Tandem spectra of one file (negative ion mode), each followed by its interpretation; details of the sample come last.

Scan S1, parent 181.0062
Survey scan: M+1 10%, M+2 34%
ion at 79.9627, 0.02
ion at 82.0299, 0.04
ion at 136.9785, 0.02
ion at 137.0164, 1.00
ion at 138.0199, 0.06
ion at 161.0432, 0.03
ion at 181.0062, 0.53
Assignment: Likely formula C9H7ClO2 ([M-H]-, ion C9H6ClO2-). RT 220 s. CE 30.
Chance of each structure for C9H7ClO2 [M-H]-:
  4-chlorocinnamic acid, O=C(O)C=Cc1ccc(Cl)cc1 0.16
  other 0.84
Peak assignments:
  181.0062 C9H6ClO2- precursor
  137.0164 C8H6Cl- (loss of CO2)

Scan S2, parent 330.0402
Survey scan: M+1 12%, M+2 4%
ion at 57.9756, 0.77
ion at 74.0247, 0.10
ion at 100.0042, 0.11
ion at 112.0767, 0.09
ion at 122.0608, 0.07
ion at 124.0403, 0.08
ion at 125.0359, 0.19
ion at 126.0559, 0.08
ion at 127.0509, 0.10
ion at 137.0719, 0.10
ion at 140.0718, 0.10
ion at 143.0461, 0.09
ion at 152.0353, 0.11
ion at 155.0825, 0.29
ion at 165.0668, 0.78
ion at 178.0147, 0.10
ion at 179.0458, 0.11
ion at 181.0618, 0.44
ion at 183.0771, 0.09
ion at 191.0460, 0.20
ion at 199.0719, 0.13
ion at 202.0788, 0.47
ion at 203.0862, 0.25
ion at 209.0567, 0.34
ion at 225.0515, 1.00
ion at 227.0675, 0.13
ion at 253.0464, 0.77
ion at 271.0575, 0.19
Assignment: Likely formula C11H13N3O7S ([M-H]-, ion C11H12N3O7S-). RT 214 s. CE 30.
Peak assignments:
  271.0575 C10H11N2O7- (loss of CHNS)
  253.0464 C10H9N2O6- (loss of CH3NOS)
  227.0675 C9H11N2O5- (loss of C2HNO2S)
  225.0515 C9H9N2O5- (loss of C2H3NO2S)
  209.0567 C9H9N2O4- (loss of C2H3NO3S)
  199.0719 C8H11N2O4- (loss of C3HNO3S)
  191.0460 C9H7N2O3- (loss of C2H5NO4S)
  183.0771 C8H11N2O3- (loss of C3HNO4S)
  181.0618 C8H9N2O3- (loss of C3H3NO4S)
  179.0458 C8H7N2O3- (loss of C3H5NO4S)
  165.0668 C8H9N2O2- (loss of C3H3NO5S)
  152.0353 C7H6NO3- (loss of C4H6N2O4S)
  143.0461 C5H7N2O3- (loss of C6H5NO4S)
  140.0718 C7H10NO2- (loss of C4H2N2O5S)
  137.0719 C7H9N2O- (loss of C4H3NO6S)
  127.0509 C5H7N2O2-
  126.0559 C6H8NO2-
  125.0359 C5H5N2O2-
  124.0403 C6H6NO2-
  122.0608 C7H8NO-
  100.0042 C3H2NO3-
  74.0247 C2H4NO2-
  57.9756 CNS-

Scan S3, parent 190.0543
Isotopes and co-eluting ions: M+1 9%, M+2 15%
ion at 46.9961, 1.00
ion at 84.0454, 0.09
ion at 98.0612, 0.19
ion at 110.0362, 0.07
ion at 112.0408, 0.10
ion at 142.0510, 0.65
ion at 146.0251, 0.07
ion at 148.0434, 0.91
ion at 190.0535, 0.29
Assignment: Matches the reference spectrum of N-acetyl-dl-methionine. Formula C7H13NO3S, ion [M-H]-, structure CSCCC(NC(C)=O)C(=O)O. (Organic acids and derivatives > Carboxylic acids and derivatives). RT 209 s. CE 30.
Peak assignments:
  190.0535 C7H12NO3S- precursor
  148.0434 C5H10NO2S- (loss of C2H2O)
  142.0510 C6H8NO3- (loss of CH4S)
  112.0408 C5H6NO2- (loss of C2H6OS)
  98.0612 C5H8NO- (loss of C2H4O2S)
  84.0454 C4H6NO- (loss of C3H6O2S)
  46.9961 CH3S- (loss of C6H9NO3)

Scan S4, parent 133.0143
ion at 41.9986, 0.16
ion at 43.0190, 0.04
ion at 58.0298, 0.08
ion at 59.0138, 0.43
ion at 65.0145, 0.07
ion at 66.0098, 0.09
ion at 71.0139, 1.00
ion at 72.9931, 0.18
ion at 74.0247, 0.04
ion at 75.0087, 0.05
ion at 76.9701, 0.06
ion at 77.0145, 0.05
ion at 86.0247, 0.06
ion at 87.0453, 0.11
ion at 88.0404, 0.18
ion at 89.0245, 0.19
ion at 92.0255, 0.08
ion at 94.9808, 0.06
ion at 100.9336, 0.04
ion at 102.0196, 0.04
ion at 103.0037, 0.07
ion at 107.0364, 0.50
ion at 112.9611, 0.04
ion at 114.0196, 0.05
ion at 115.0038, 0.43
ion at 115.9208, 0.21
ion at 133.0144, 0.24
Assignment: Ion formula C4H5O5-; adduct and structure open. RT 221 s. CE 30.
Peak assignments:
  133.0144 C4H5O5- precursor
  115.0038 C4H3O4- (loss of H2O)
  103.0037 C3H3O4- (loss of CH2O)
  89.0245 C3H5O3- (loss of CO2)
  75.0087 C2H3O3- (loss of C2H2O2)
  72.9931 C2HO3- (loss of C2H4O2)
  71.0139 C3H3O2- (loss of CH2O3)
  59.0138 C2H3O2- (loss of C2H2O3)

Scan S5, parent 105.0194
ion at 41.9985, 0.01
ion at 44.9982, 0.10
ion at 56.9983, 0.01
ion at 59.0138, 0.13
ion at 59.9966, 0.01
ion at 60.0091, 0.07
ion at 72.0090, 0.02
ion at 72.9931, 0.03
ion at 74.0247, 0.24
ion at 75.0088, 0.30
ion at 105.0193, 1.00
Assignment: Ion formula C3H5O4-; adduct and structure open. Likely class: Organooxygen compounds. RT 219 s. CE 30.
Peak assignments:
  105.0193 C3H5O4- precursor
  75.0088 C2H3O3- (loss of CH2O)
  72.9931 C2HO3- (loss of CH4O)
  59.0138 C2H3O2- (loss of CH2O2)
  56.9983 C2HO2- (loss of CH4O2)
  44.9982 CHO2- (loss of C2H4O2)

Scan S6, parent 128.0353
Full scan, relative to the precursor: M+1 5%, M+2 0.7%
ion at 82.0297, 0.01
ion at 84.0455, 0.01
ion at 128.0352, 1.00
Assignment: Ion formula C5H6NO3-; adduct and structure open. Likely class: Carboxylic acids and derivatives. May be an in-source fragment. RT 222 s. CE 30.
Peak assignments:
  128.0352 C5H6NO3- precursor
  84.0455 C4H6NO- (loss of CO2)
  82.0297 C4H4NO- (loss of CH2O2)

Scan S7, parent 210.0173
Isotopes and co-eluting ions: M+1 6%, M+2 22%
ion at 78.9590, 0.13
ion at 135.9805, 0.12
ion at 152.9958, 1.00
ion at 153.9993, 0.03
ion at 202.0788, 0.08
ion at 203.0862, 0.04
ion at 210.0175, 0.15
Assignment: Ion formula C5H9NO6P-; adduct and structure open. RT 215 s. CE 30.
Peak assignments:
  210.0175 C5H9NO6P- precursor
  152.9958 C3H6O5P- (loss of C2H3NO)
  135.9805 C2H3NO4P- (loss of C3H6O2)
  78.9590 O3P- (loss of C5H9NO3)

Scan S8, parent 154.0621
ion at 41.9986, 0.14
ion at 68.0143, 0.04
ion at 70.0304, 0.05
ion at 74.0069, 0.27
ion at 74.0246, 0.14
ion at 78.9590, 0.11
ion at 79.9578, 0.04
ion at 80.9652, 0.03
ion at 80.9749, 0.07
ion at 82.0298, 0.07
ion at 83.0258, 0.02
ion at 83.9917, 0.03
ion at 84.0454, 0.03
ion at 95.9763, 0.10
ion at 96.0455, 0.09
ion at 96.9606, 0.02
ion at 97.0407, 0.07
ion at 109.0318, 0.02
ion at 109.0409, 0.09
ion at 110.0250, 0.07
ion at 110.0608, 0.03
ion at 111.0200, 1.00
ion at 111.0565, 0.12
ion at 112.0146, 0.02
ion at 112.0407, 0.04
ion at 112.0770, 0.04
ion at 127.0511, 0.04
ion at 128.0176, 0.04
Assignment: Ion formula C6H8N3O2-; adduct and structure open. RT 213 s. CE 30.
Peak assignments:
  127.0511 C5H7N2O2- (loss of HCN)
  112.0407 C5H6NO2- (loss of CH2N2)
  111.0565 C5H7N2O- (loss of HNCO)
  111.0200 C4H3N2O2- (loss of C2H5N)
  110.0250 C5H4NO2- (loss of CH4N2)
  109.0409 C5H5N2O- (loss of CH3NO)
  97.0407 C4H5N2O- (loss of C2H3NO)
  96.0455 C5H6NO- (loss of CH2N2O)
  82.0298 C4H4NO- (loss of C2H4N2O)
  74.0246 C2H4NO2- (loss of C4H4N2)
  70.0304 C3H4NO- (loss of C3H4N2O)
  41.9986 CNO- (loss of C5H8N2O)

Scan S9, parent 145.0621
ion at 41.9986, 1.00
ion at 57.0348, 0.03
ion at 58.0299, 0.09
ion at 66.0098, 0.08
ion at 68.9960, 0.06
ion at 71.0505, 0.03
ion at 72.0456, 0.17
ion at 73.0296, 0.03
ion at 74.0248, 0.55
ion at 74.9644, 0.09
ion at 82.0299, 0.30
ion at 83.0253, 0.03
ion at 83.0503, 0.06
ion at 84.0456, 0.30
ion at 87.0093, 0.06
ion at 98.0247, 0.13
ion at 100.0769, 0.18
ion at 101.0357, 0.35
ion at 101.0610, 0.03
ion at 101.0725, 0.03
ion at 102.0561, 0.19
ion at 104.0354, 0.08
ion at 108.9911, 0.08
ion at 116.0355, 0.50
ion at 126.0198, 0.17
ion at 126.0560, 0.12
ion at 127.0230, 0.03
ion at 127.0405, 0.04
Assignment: Likely formula C5H10N2O3 ([M-H]-, ion C5H9N2O3-). RT 218 s. CE 30.
Chance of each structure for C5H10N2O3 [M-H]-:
  beta-Ala-Gly, NCCC(=O)NCC(=O)O 0.07
  Glutamine, NC(=O)CCC(N)C(=O)O 0.06
  2-acetamido-3-aminopropanoic acid, CC(=O)NC(CN)C(=O)O 0.03
  other 0.84
Peak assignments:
  116.0355 C4H6NO3- (loss of CH3N)
  104.0354 C3H6NO3- (loss of C2H3N)
  102.0561 C4H8NO2- (loss of HNCO)
  101.0357 C3H5N2O2- (loss of C2H4O)
  98.0247 C4H4NO2- (loss of CH5NO)
  87.0093 C3H3O3- (loss of C2H6N2)
  84.0456 C4H6NO- (loss of CH3NO2)
  82.0299 C4H4NO- (loss of CH5NO2)
  74.0248 C2H4NO2- (loss of C3H5NO)
  72.0456 C3H6NO- (loss of C2H3NO2)
  58.0299 C2H4NO- (loss of C3H5NO2)
  41.9986 CNO- (loss of C4H9NO2)

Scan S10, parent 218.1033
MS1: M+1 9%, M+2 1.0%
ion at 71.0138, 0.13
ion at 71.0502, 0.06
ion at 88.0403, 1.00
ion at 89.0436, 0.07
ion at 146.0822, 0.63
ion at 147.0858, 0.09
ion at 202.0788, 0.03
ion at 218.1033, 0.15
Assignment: C9H17NO5, seen as [M-H]-. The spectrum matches pantothenic acid, CC(C)(CO)C(O)C(=O)NCCC(=O)O (MSI level 2). Belongs to Organic oxygen compounds > Organooxygen compounds. RT 215 s. CE 30.
Peak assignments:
  218.1033 C9H16NO5- precursor
  146.0822 C6H12NO3- (loss of C3H4O2)
  88.0403 C3H6NO2- (loss of C6H10O3)
  71.0502 C4H7O- (loss of C5H9NO4)
  71.0138 C3H3O2- (loss of C6H13NO3)

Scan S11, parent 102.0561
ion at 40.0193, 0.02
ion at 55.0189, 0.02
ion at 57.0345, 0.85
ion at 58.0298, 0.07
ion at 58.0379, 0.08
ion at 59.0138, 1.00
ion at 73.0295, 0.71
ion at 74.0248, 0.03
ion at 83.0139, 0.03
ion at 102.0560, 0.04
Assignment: Ion formula C4H8NO2-; adduct and structure open. May be an in-source fragment. RT 214 s. CE 30.
Peak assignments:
  102.0560 C4H8NO2- precursor
  73.0295 C3H5O2- (loss of CH3N)
  59.0138 C2H3O2- (loss of C2H5N)
  58.0298 C2H4NO- (loss of C2H4O)
  57.0345 C3H5O- (loss of CH3NO)

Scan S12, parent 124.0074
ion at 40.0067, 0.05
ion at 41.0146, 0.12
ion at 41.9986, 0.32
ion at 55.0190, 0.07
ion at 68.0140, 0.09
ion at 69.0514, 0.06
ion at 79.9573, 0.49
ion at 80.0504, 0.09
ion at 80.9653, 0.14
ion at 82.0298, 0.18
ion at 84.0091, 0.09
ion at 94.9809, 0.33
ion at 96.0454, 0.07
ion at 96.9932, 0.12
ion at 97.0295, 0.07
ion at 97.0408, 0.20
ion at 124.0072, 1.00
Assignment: Likely formula C2H7NO3S ([M-H]-, ion C2H6NO3S-). RT 214 s. CE 30.
Chance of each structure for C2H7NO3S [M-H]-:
  Taurine, NCCS(=O)(=O)O 0.36
  other 0.64
Peak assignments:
  124.0072 C2H6NO3S- precursor
  94.9809 CH3O3S- (loss of CH3N)
  80.9653 HO3S- (loss of C2H5N)
  41.9986 CNO- (loss of CH6O2S)

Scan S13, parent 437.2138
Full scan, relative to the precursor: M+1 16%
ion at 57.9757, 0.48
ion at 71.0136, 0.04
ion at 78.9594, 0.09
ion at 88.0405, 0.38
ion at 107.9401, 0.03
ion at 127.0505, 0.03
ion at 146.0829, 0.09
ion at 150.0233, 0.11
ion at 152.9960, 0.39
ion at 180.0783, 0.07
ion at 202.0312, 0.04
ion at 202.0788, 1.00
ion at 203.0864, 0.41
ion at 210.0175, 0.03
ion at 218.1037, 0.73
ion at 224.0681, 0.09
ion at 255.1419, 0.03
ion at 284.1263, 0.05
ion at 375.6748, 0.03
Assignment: Ion formula C18H33N2O10-; adduct and structure open. Likely class: Organooxygen compounds. Another ion of the same compound would help confirm this. RT 215 s. CE 30.
Peak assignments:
  218.1037 C9H16NO5-
  146.0829 C6H12NO3-
  88.0405 C3H6NO2-
  71.0136 C3H3O2-

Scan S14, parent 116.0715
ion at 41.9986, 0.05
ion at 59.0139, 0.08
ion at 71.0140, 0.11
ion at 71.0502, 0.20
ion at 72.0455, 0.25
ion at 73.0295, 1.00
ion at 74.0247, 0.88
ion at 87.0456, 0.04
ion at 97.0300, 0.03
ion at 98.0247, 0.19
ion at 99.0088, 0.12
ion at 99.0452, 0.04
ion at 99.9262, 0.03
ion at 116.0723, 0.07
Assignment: Likely formula C5H11NO2 ([M-H]-, ion C5H10NO2-). Likely class: Carboxylic acids and derivatives. RT 216 s. CE 30.
Chance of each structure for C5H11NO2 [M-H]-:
  VALINE, CC(C)C(N)C(=O)O 0.13
  other 0.87
Peak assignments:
  116.0723 C5H10NO2- precursor
  74.0247 C2H4NO2- (loss of C3H6)
  73.0295 C3H5O2- (loss of C2H5N)
  72.0455 C3H6NO- (loss of C2H4O)
  71.0502 C4H7O- (loss of CH3NO)
  71.0140 C3H3O2- (loss of C2H7N)
  59.0139 C2H3O2- (loss of C3H7N)
  41.9986 CNO- (loss of C4H10O)

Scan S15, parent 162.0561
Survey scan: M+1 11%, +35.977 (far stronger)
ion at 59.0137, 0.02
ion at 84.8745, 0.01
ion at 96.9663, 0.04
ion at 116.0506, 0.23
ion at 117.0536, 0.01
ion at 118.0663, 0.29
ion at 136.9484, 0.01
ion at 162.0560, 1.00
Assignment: Ion formula C9H8NO2-; adduct and structure open. RT 220 s. CE 30.
Peak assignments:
  162.0560 C9H8NO2- precursor
  118.0663 C8H8N- (loss of CO2)
  116.0506 C8H6N- (loss of CH2O2)
  59.0137 C2H3O2- (loss of C7H5N)

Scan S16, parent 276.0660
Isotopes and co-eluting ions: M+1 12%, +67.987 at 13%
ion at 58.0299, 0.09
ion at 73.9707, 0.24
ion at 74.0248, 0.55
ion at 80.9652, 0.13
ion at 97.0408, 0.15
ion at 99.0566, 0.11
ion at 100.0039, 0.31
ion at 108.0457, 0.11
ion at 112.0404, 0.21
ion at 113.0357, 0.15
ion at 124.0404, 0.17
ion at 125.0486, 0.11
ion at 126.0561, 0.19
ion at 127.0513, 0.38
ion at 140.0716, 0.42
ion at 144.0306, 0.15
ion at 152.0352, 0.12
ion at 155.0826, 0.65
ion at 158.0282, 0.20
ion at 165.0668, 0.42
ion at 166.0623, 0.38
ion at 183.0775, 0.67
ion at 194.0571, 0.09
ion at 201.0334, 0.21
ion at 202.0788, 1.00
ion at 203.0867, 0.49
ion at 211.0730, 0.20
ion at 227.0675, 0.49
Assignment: Likely formula C9H15N3O5S ([M-H]-, ion C9H14N3O5S-). Likely class: Carboxylic acids and derivatives. RT 221 s. CE 30.
Peak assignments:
  227.0675 C9H11N2O5- (loss of H3NS)
  211.0730 C9H11N2O4- (loss of H3NOS)
  201.0334 C7H9N2O3S- (loss of C2H5NO2)
  194.0571 C8H8N3O3- (loss of CH6O2S)
  183.0775 C8H11N2O3- (loss of CH3NO2S)
  166.0623 C7H8N3O2- (loss of C2H6O3S)
  165.0668 C8H9N2O2- (loss of CH5NO3S)
  158.0282 C6H8NO2S- (loss of C3H6N2O3)
  155.0826 C7H11N2O2- (loss of C2H3NO3S)
  152.0352 C7H6NO3- (loss of C2H8N2O2S)
  144.0306 C5H6NO4- (loss of C4H8N2OS)
  140.0716 C7H10NO2- (loss of C2H4N2O3S)
  127.0513 C5H7N2O2- (loss of C4H7NO3S)
  126.0561 C6H8NO2- (loss of C3H6N2O3S)
  125.0486 C6H7NO2-•
  124.0404 C6H6NO2- (loss of C3H8N2O3S)
  113.0357 C4H5N2O2- (loss of C5H9NO3S)
  112.0404 C5H6NO2- (loss of C4H8N2O3S)
  108.0457 C6H6NO- (loss of C3H8N2O4S)
  100.0039 C3H2NO3- (loss of C6H12N2O2S)
  99.0566 C4H7N2O- (loss of C5H7NO4S)
  97.0408 C4H5N2O- (loss of C5H9NO4S)
  80.9652 HO3S- (loss of C9H13N3O2)
  74.0248 C2H4NO2-
  73.9707 CNOS-
  58.0299 C2H4NO-

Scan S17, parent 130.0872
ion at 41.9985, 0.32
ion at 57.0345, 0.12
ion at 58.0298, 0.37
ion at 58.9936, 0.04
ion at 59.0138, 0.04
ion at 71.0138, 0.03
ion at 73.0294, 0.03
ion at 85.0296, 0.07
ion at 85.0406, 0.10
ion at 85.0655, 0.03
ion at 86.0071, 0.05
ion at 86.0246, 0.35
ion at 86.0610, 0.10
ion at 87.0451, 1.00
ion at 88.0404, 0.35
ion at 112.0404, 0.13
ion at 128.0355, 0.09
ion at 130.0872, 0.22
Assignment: Ion formula C6H12NO2-; adduct and structure open. RT 217 s. CE 30.
Peak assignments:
  130.0872 C6H12NO2- precursor
  88.0404 C3H6NO2- (loss of C3H6)
  87.0451 C4H7O2- (loss of C2H5N)
  86.0610 C4H8NO- (loss of C2H4O)
  86.0246 C3H4NO2- (loss of C3H8)
  85.0296 C4H5O2- (loss of C2H7N)
  59.0138 C2H3O2- (loss of C4H9N)
  58.0298 C2H4NO- (loss of C4H8O)
  57.0345 C3H5O- (loss of C3H7NO)
  41.9985 CNO- (loss of C5H12O)

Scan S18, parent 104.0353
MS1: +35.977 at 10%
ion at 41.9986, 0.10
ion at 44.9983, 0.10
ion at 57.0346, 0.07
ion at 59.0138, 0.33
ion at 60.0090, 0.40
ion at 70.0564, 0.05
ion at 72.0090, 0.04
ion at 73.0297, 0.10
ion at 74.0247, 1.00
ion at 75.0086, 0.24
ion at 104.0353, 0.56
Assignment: Likely formula C3H7NO3 ([M-H]-, ion C3H6NO3-). RT 218 s. CE 30.
Chance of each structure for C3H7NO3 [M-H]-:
  2-nitro-1-propanol, CC(CO)[N+](=O)[O-] 0.15
  SERINE, NC(CO)C(=O)O 0.10
  3-Nitropropanol, O=[N+]([O-])CCCO 0.03
  N,N-bis(hydroxymethyl)formamide, O=CN(CO)CO 0.03
  other 0.69
Peak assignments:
  104.0353 C3H6NO3- precursor
  75.0086 C2H3O3- (loss of CH3N)
  74.0247 C2H4NO2- (loss of CH2O)
  72.0090 C2H2NO2- (loss of CH4O)
  60.0090 CH2NO2- (loss of C2H4O)
  59.0138 C2H3O2- (loss of CH3NO)
  44.9983 CHO2- (loss of C2H5NO)
  41.9986 CNO- (loss of C2H6O2)

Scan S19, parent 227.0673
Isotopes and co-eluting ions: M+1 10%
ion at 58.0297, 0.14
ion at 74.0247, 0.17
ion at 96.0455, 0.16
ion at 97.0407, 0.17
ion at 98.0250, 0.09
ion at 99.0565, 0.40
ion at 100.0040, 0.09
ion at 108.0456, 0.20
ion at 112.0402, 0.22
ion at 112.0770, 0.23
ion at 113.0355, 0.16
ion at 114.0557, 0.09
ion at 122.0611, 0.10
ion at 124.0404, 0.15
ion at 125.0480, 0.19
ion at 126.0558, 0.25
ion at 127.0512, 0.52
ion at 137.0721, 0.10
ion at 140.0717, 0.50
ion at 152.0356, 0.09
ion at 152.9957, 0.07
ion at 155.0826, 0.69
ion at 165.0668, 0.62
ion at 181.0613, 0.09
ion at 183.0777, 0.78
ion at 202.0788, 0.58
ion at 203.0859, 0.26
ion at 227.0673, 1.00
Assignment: Ion formula C9H11N2O5-; adduct and structure open. Likely class: Carboxylic acids and derivatives. RT 216 s. CE 30.
Peak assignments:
  227.0673 C9H11N2O5- precursor
  183.0777 C8H11N2O3- (loss of CO2)
  181.0613 C8H9N2O3- (loss of CH2O2)
  165.0668 C8H9N2O2- (loss of CH2O3)
  155.0826 C7H11N2O2- (loss of C2O3)
  152.0356 C7H6NO3- (loss of C2H5NO2)
  140.0717 C7H10NO2- (loss of C2HNO3)
  137.0721 C7H9N2O- (loss of C2H2O4)
  127.0512 C5H7N2O2- (loss of C4H4O3)
  126.0558 C6H8NO2- (loss of C3H3NO3)
  125.0480 C6H7NO2-•
  124.0404 C6H6NO2- (loss of C3H5NO3)
  122.0611 C7H8NO- (loss of C2H3NO4)
  114.0557 C5H8NO2- (loss of C4H3NO3)
  113.0355 C4H5N2O2- (loss of C5H6O3)
  112.0770 C6H10NO- (loss of C3HNO4)
  112.0402 C5H6NO2- (loss of C4H5NO3)
  108.0456 C6H6NO- (loss of C3H5NO4)
  100.0040 C3H2NO3- (loss of C6H9NO2)
  99.0565 C4H7N2O- (loss of C5H4O4)
  98.0250 C4H4NO2- (loss of C5H7NO3)
  97.0407 C4H5N2O- (loss of C5H6O4)
  96.0455 C5H6NO- (loss of C4H5NO4)
  74.0247 C2H4NO2- (loss of C7H7NO3)
  58.0297 C2H4NO- (loss of C7H7NO4)

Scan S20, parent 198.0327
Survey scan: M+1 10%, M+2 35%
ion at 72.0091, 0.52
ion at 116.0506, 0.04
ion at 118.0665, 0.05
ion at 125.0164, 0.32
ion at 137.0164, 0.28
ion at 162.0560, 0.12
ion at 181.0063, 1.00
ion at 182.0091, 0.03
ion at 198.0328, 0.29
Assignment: Ion formula C9H9ClNO2-; adduct and structure open. Likely class: Carboxylic acids and derivatives. RT 220 s. CE 30.
Peak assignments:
  198.0328 C9H9ClNO2- precursor
  181.0063 C9H6ClO2- (loss of NH3)
  162.0560 C9H8NO2- (loss of HCl)
  137.0164 C8H6Cl- (loss of CH3NO2)
  125.0164 C7H6Cl- (loss of C2H3NO2)
  118.0665 C8H8N- (loss of CHClO2)
  116.0506 C8H6N- (loss of CH3ClO2)
  72.0091 C2H2NO2- (loss of C7H7Cl)

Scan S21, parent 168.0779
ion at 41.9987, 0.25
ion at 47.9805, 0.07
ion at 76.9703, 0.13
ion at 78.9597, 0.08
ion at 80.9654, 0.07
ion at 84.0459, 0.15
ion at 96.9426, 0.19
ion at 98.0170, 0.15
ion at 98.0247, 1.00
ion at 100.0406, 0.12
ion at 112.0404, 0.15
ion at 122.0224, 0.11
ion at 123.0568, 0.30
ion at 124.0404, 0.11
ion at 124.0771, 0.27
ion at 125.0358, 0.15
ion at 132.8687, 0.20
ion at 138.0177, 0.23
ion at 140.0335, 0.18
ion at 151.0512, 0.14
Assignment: Likely formula C7H11N3O2 ([M-H]-, ion C7H10N3O2-). RT 219 s. CE 30.
Peak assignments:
  151.0512 C7H7N2O2- (loss of NH3)
  125.0358 C5H5N2O2- (loss of C2H5N)
  124.0404 C6H6NO2- (loss of CH4N2)
  123.0568 C6H7N2O- (loss of CH3NO)
  112.0404 C5H6NO2- (loss of C2H4N2)
  100.0406 C4H6NO2- (loss of C3H4N2)
  98.0247 C4H4NO2- (loss of C3H6N2)
  84.0459 C4H6NO- (loss of C3H4N2O)
  41.9987 CNO- (loss of C6H10N2O)

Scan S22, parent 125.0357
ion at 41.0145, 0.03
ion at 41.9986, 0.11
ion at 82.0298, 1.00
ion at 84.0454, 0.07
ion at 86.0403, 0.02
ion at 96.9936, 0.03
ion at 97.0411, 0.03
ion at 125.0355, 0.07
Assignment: Likely formula C5H6N2O2 ([M-H]-, ion C5H5N2O2-). RT 217 s. CE 30.
Chance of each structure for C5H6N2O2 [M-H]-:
  Thymine, Cc1cnc(O)nc1O 0.31
  4-ethenyl-5-hydroxy-1,3-dihydroimidazol-2-one, C=Cc1[nH]c(=O)[nH]c1O 0.08
  other 0.61
Peak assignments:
  125.0355 C5H5N2O2- precursor
  82.0298 C4H4NO- (loss of HNCO)
  41.9986 CNO- (loss of C4H5NO)

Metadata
Instrument: Thermo Orbitrap Exploris 120
Preparation in this study: Cells scraped in cold 80% methanol, sonicated, dried under nitrogen, reconstituted; HILIC (BEH Amide) negative-mode Orbitrap Exploris 120, m/z 70-1050, MS2 HCD; pooled QC injected every 10 runs.
This injection: run type: pooled QC; material: Tumor cells; chromatography: HILIC; ACQUITY UPLC BEH Amide (150 x 2.1 mm, 1.7 μm)
Dataset: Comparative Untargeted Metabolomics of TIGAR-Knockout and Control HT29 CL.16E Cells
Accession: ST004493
